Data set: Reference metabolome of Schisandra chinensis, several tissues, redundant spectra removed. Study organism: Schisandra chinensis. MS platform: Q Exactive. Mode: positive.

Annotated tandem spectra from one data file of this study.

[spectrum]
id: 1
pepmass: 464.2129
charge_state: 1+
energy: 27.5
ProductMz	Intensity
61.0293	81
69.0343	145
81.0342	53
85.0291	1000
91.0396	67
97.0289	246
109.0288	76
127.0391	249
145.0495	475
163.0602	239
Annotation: Ion C20H34NO11+, likely [M+NH4]+ of C20H30O11; structure open.
Fragment ions: 163.0602 = C6H11O5+; 145.0495 = C6H9O4+; 127.0391 = C6H7O3+; 109.0288 = C6H5O2+; 97.0289 = C5H5O2+; 91.0396 = C3H7O3+; 85.0291 = C4H5O2+; 81.0342 = C5H5O+; 69.0343 = C4H5O+; 61.0293 = C2H5O2+
Possible structures for C20H30O11 [M+NH4]+ (probability): OCC1OC(OCC2OC(OCCc3ccccc3)C(O)C(O)C2O)C(O)C(O)C1O (13%); Phenethyl sophoroside, OCC1OC(OC2C(OCCc3ccccc3)OC(CO)C(O)C2O)C(O)C(O)C1O (7%); not listed (80%)

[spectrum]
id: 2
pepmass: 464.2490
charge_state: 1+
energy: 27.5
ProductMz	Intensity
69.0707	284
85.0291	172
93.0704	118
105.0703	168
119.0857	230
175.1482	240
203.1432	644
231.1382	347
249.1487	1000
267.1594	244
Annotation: Level 3: related to the [M+NH4]+ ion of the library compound, C=CC1(C)CC(O)C2C(C)C(=O)OC2C1C(C)=COC1OC(CO)C(O)C(O)C1O, with +H2O (+18.0106 Da). That gives C21H38NO10+. The scaffold is a hypothesis.
Fragment ions: 267.1594 = C15H23O4+; 249.1487 = C15H21O3+; 231.1382 = C15H19O2+; 203.1432 = C14H19O+; 175.1482 = C13H19+; 119.0857 = C9H11+; 105.0703 = C8H9+; 93.0704 = C7H9+; 85.0291 = C4H5O2+

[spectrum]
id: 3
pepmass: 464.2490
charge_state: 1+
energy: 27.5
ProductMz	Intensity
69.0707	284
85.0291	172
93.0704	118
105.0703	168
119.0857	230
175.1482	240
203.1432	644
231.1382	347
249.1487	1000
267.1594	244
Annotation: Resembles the [M+NH4]+ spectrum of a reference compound (C=CC1(C)CC(O)C2C(C)C(=O)OC2C1C(C)=COC1OC(CO)C(O)C(O)C1O, m/z 446.2385); the precursor differs by +H2O. Ion formula C21H38NO10+. The link is tentative.
Fragment ions: 267.1594 = C15H23O4+; 249.1487 = C15H21O3+; 231.1382 = C15H19O2+; 203.1432 = C14H19O+; 175.1482 = C13H19+; 119.0857 = C9H11+; 105.0703 = C8H9+; 93.0704 = C7H9+; 85.0291 = C4H5O2+

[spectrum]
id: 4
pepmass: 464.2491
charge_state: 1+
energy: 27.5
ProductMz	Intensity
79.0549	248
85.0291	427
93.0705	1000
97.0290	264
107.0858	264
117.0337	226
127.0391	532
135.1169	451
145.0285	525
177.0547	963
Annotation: Ion C21H38NO10+, likely [M+NH4]+ of C21H34O10; structure open. Class: Prenol lipids.
Fragment ions: 177.0547 = C10H9O3+; 145.0285 = C9H5O2+; 135.1169 = C10H15+; 127.0391 = C6H7O3+; 117.0337 = C8H5O+; 107.0858 = C8H11+; 97.0290 = C5H5O2+; 93.0705 = C7H9+; 85.0291 = C4H5O2+; 79.0549 = C6H7+
Possible structures for C21H34O10 [M+NH4]+ (probability): CC1(C)C2CC=C(COC3OC(COC4OCC(O)C(O)C4O)C(O)C(O)C3O)C1C2 (15%); CC1(C)C2CC=C(COC3OC(COC4OC(CO)C(O)C4O)C(O)C(O)C3O)C1C2 (9%); C=C(C)C1CC=C(COC2OC(COC3OCC(O)C(O)C3O)C(O)C(O)C2O)CC1 (in silico) (6%); C=C1C(OC2OC(COC3OCC(O)C(O)C3O)C(O)C(O)C2O)CC2CC1C2(C)C (3%); not listed (67%)

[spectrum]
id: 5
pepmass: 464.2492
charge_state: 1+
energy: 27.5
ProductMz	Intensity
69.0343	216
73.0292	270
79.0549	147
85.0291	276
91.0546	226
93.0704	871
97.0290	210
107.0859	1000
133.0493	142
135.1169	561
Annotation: [M+NH4]+ of C21H34O10; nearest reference CC1(C)C2CC=C(COC3OC(COC4OCC(O)(CO)C4O)C(O)C(O)C3O)C1C2, or a close isomer. The isomer [(1S,5R)-6,6-Dimethylbicyclo[3.1.1]hept-2-en-2-yl]methyl 6-O-alpha-L-arabinopyranosyl-beta-D-glucopyranoside (CC1(C)C2CC=C(COC3OC(COC4OCC(O)C(O)C4O)C(O)C(O)C3O)C1C2) fits about as well.
Fragment ions: 135.1169 = C10H15+; 133.0493 = C5H9O4+; 107.0859 = C8H11+; 97.0290 = C5H5O2+; 93.0704 = C7H9+; 91.0546 = C7H7+; 85.0291 = C4H5O2+; 79.0549 = C6H7+; 73.0292 = C3H5O2+; 69.0343 = C4H5O+

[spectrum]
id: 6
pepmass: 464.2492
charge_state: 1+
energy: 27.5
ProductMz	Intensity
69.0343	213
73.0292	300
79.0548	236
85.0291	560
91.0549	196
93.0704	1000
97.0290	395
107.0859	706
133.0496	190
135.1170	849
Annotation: C21H34O10, [M+NH4]+: OC1C(OCC2OC(OCC3=CCC4CC3C4(C)C)C(O)C(O)C2O)OCC1(O)CO or an isomer (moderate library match). Alternative with the same formula: [(1S,5R)-6,6-Dimethylbicyclo[3.1.1]hept-2-en-2-yl]methyl 6-O-alpha-L-arabinopyranosyl-beta-D-glucopyranoside (CC1(C)C2CC=C(COC3OC(COC4OCC(O)C(O)C4O)C(O)C(O)C3O)C1C2).
Fragment ions: 135.1170 = C10H15+; 133.0496 = C5H9O4+; 107.0859 = C8H11+; 97.0290 = C5H5O2+; 93.0704 = C7H9+; 91.0549 = C7H7+; 85.0291 = C4H5O2+; 79.0548 = C6H7+; 73.0292 = C3H5O2+; 69.0343 = C4H5O+

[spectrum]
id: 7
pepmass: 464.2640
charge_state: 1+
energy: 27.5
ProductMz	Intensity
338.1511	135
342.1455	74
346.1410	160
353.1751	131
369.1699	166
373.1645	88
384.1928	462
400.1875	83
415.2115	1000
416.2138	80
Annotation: Ion formula C25H38NO7+; adduct and structure open.
Fragment ions: 415.2115 = C24H31O6+ (loss of CH7NO); 384.1928 = C23H28O5+•; 369.1699 = C22H25O5+ (loss of C3H13NO2); 353.1751 = C22H25O4+; 346.1410 = C19H22O6+•

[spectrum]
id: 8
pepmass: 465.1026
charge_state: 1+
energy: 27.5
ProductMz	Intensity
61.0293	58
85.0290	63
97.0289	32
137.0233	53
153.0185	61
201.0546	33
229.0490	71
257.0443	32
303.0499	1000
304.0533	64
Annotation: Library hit: Hyperoside; C21H20O12; [M+H]+; O=c1c(OC2OC(CO)C(O)C(O)C2O)c(-c2ccc(O)c(O)c2)oc2cc(O)cc(O)c12. Could also be Isoquercitroside (O=c1c(OC2OC(C(O)CO)C(O)C2O)c(-c2ccc(O)c(O)c2)oc2cc(O)cc(O)c12).
Fragment ions: 303.0499 = C15H11O7+; 257.0443 = C14H9O5+; 229.0490 = C13H9O4+; 201.0546 = C12H9O3+; 153.0185 = C7H5O4+; 137.0233 = C7H5O3+; 97.0289 = C5H5O2+; 85.0290 = C4H5O2+; 61.0293 = C2H5O2+
